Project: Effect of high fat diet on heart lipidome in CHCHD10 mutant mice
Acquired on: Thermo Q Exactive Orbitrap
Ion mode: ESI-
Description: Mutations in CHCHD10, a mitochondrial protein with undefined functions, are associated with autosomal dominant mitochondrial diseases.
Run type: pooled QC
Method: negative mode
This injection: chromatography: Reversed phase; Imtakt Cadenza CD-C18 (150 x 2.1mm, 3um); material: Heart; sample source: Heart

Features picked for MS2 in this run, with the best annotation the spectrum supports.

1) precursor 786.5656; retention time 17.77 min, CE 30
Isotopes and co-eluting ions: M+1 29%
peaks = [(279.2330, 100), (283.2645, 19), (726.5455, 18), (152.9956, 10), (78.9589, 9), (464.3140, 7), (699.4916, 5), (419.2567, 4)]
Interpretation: [M+HCOO]- of PC O-34:3, C42H80NO7P.
Assigned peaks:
78.9589 = O3P-
152.9956 = C3H6O5P-
279.2330 = C18H31O2-
283.2645 = C18H35O2-
419.2567 = C21H40O6P-
464.3140 = C23H47NO6P-
726.5455 = C41H77NO7P- (loss of C2H4O2)

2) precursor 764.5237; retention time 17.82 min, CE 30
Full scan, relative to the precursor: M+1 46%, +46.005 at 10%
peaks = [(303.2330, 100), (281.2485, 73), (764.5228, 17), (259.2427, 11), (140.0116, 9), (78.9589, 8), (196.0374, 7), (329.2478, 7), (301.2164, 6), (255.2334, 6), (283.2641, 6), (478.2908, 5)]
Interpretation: PE 18:1_20:4, C43H76NO8P, [M-H]-; phosphatidylethanolamine by its class-specific fragments.
Assigned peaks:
78.9589 = O3P-
140.0116 = C2H7NO4P-
196.0374 = C5H11NO5P-
255.2334 = C16H31O2-
259.2427 = C19H31-
281.2485 = C18H33O2-
283.2641 = C18H35O2-
301.2164 = C20H29O2-
303.2330 = C20H31O2-
329.2478 = C22H33O2-
764.5228 = precursor

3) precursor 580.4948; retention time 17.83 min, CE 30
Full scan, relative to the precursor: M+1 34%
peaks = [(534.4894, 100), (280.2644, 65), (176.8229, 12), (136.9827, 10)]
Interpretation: Composition C35H66NO5-; not identified further.
Assigned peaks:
280.2644 = C18H34NO-
534.4894 = C34H64NO3- (loss of CH2O2)

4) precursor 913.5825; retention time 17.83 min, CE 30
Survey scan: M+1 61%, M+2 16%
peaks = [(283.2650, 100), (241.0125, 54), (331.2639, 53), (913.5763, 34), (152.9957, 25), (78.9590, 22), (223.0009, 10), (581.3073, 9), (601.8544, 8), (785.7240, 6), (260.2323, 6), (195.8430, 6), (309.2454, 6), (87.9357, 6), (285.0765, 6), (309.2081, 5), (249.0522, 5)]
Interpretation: Fragments are those of a phosphatidylinositol. Mass fits PI 18:0_22:4, C49H87O13P, as [M-H]-. Chain lengths come from the fragments; sn-positions and double-bond positions are open.
Assigned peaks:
78.9590 = O3P-
152.9957 = C3H6O5P-
223.0009 = C6H8O7P-
241.0125 = C6H10O8P-
283.2650 = C18H35O2-
285.0765 = C16H13O5-
331.2639 = C22H35O2-
913.5763 = precursor

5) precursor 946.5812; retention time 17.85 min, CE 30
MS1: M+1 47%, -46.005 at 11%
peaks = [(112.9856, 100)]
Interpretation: Composition C50H86NNaO12P-; not identified further. Another ion of the same compound would help confirm this.
Assigned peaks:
112.9856 = C2H2NaO4-

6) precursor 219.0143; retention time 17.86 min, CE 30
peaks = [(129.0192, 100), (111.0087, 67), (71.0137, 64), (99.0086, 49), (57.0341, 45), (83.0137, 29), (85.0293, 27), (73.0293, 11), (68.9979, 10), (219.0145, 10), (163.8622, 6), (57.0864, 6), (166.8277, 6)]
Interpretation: Composition C7H7O8-; not identified further.
Assigned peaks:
57.0341 = C3H5O-
68.9979 = C3HO2-
71.0137 = C3H3O2-
73.0293 = C3H5O2-
83.0137 = C4H3O2-
85.0293 = C4H5O2-
99.0086 = C4H3O3-
111.0087 = C5H3O3-
129.0192 = C5H5O4- (loss of C2H2O4)
219.0145 = precursor

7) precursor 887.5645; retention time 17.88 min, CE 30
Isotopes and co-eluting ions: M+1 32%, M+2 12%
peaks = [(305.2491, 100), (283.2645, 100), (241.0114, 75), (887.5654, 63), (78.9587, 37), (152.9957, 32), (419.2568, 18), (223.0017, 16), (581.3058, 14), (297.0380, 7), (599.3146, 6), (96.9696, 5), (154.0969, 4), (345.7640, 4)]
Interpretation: [M-H]- of PI 18:0_20:3, C47H85O13P (rule-based lipid annotation). Chain lengths come from the fragments; sn-positions and double-bond positions are open.
Assigned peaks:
78.9587 = O3P-
96.9696 = H2O4P-
152.9957 = C3H6O5P-
223.0017 = C6H8O7P-
241.0114 = C6H10O8P-
283.2645 = C18H35O2-
297.0380 = C9H14O9P-
305.2491 = C20H33O2-
419.2568 = C21H40O6P-
887.5654 = precursor

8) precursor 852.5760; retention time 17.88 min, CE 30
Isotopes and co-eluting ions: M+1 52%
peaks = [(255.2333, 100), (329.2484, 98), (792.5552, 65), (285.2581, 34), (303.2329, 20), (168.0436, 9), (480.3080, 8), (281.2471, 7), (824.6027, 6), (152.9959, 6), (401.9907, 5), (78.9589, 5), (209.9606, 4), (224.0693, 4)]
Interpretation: Lipid: PC 16:0_22:5 (C46H82NO8P, [M+HCOO]-).
Assigned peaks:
78.9589 = O3P-
152.9959 = C3H6O5P-
168.0436 = C4H11NO4P-
224.0693 = C7H15NO5P-
255.2333 = C16H31O2-
285.2581 = C21H33-
303.2329 = C20H31O2-
329.2484 = C22H33O2-
480.3080 = C23H47NO7P-
792.5552 = C45H79NO8P- (loss of C2H4O2)

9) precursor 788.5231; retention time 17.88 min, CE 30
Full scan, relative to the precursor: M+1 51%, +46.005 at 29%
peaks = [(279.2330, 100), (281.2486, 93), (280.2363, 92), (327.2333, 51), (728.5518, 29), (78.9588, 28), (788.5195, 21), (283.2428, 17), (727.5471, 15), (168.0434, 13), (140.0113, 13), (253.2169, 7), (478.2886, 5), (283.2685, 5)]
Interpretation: Head-group and chain ions give phosphatidylethanolamine: PE 18:1_22:6, C45H76NO8P, [M-H]-. Double-bond positions are not determined.
Assigned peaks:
78.9588 = O3P-
140.0113 = C2H7NO4P-
168.0434 = C4H11NO4P-
253.2169 = C16H29O2-
279.2330 = C18H31O2-
281.2486 = C18H33O2-
283.2428 = C21H31-
327.2333 = C22H31O2-
788.5195 = precursor

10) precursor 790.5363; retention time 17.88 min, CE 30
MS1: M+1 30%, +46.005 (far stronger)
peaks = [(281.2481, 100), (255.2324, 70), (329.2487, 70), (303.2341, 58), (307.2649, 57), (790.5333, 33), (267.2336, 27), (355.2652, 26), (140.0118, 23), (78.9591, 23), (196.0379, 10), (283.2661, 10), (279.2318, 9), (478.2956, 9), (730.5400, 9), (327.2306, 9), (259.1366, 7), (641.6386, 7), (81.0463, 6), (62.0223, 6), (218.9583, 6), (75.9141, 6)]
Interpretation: [M-H]- of PE 40:6, C45H78NO8P (rule-based lipid annotation). Only the total of carbons and double bonds is known.
Assigned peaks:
78.9591 = O3P-
140.0118 = C2H7NO4P-
196.0379 = C5H11NO5P-
255.2324 = C16H31O2-
267.2336 = C17H31O2-
281.2481 = C18H33O2-
307.2649 = C20H35O2-
327.2306 = C15H36O5P-
329.2487 = C22H33O2-
355.2652 = C24H35O2-
790.5333 = precursor

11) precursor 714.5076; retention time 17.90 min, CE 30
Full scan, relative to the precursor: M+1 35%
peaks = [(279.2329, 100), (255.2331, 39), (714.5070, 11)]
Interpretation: Lipid: PE 16:0_18:2 (C39H74NO8P, [M-H]-).
Assigned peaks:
255.2331 = C16H31O2-
279.2329 = C18H31O2-
714.5070 = precursor

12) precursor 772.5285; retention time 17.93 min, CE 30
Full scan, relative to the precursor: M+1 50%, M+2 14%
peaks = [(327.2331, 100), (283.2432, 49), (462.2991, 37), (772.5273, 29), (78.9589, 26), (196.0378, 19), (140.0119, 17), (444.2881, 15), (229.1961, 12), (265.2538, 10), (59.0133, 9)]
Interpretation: C45H75NO7P-; most likely C45H76NO7P as [M-H]-. No structure assigned. Likely class: Glycerophospholipids.
Assigned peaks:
59.0133 = C2H3O2-
78.9589 = O3P-
140.0119 = C2H7NO4P-
196.0378 = C5H11NO5P-
229.1961 = C17H25-
265.2538 = C18H33O-
283.2432 = C21H31-
327.2331 = C22H31O2-
444.2881 = C23H43NO5P-
462.2991 = C23H45NO6P-
772.5273 = precursor

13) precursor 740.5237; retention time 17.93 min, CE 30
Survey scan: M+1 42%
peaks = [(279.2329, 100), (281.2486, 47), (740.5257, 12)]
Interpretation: phosphatidylethanolamine; PE 18:1_18:2; C41H76NO8P; [M-H]-. Double-bond positions are not determined.
Assigned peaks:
279.2329 = C18H31O2-
281.2486 = C18H33O2-
740.5257 = precursor

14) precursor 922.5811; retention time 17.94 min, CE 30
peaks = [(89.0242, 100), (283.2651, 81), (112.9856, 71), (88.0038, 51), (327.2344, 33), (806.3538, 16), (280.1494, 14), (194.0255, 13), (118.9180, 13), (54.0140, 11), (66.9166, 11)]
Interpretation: Composition C48H86NNaO12P-; not identified further. Another ion of the same compound would help confirm this.
Assigned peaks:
88.0038 = C2H2NO3-
89.0242 = C3H5O3-
112.9856 = C2H2NaO4-
283.2651 = C18H35O2-

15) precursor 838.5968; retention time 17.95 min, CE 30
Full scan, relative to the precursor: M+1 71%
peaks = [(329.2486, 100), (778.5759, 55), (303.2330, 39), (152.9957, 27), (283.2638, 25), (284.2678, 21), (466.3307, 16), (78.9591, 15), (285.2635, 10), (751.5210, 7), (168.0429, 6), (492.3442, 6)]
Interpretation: C47H85NO9P-; most likely C46H84NO7P as [M+HCOO]-. No structure assigned. Likely class: Glycerophospholipids.
Assigned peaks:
78.9591 = O3P-
152.9957 = C3H6O5P-
168.0429 = C4H11NO4P-
283.2638 = C18H35O2-
303.2330 = C20H31O2-
329.2486 = C22H33O2-
466.3307 = C23H49NO6P-
778.5759 = C45H81NO7P- (loss of C2H4O2)

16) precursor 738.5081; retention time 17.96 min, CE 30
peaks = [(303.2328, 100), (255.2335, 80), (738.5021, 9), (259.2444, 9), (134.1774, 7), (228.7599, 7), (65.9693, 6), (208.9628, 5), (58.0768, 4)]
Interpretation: C41H73NO8P-; most likely C41H74NO8P as [M-H]-. No structure assigned.
Assigned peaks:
255.2335 = C16H31O2-
303.2328 = C20H31O2-
738.5021 = precursor

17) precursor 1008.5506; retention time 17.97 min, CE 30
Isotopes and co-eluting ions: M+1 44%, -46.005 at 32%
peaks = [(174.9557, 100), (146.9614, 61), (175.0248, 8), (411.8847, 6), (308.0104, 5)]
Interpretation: No annotation.

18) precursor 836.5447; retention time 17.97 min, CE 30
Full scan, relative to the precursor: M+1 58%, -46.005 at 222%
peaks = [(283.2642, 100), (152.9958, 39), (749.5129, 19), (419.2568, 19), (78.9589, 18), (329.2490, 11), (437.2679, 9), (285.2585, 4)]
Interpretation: Head-group and chain ions give phosphatidylserine: PS 18:0_22:5, C46H80NO10P, [M-H]-. Double-bond positions are not determined.
Assigned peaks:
78.9589 = O3P-
152.9958 = C3H6O5P-
283.2642 = C18H35O2-
285.2585 = C21H33-
329.2490 = C22H33O2-
419.2568 = C21H40O6P-
437.2679 = C21H42O7P-
749.5129 = C43H74O8P- (loss of C3H5NO2)

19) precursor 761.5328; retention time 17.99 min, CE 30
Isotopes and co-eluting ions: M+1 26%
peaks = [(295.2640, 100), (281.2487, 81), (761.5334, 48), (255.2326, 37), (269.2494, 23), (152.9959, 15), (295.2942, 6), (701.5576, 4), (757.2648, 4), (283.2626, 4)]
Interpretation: Level 3: PG 35:1 | C41H79O10P | [M-H]-.
Assigned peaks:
152.9959 = C3H6O5P-
255.2326 = C16H31O2-
269.2494 = C17H33O2-
281.2487 = C18H33O2-
295.2640 = C19H35O2-
761.5334 = precursor

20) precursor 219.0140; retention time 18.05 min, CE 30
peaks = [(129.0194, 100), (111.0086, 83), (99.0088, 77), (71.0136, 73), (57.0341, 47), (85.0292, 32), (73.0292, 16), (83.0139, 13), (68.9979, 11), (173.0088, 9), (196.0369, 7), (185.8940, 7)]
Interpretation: Composition C7H7O8-; not identified further.
Assigned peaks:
57.0341 = C3H5O-
68.9979 = C3HO2-
71.0136 = C3H3O2-
73.0292 = C3H5O2-
83.0139 = C4H3O2-
85.0292 = C4H5O2-
99.0088 = C4H3O3-
111.0086 = C5H3O3-
129.0194 = C5H5O4- (loss of C2H2O4)
173.0088 = C6H5O6- (loss of CH2O2)
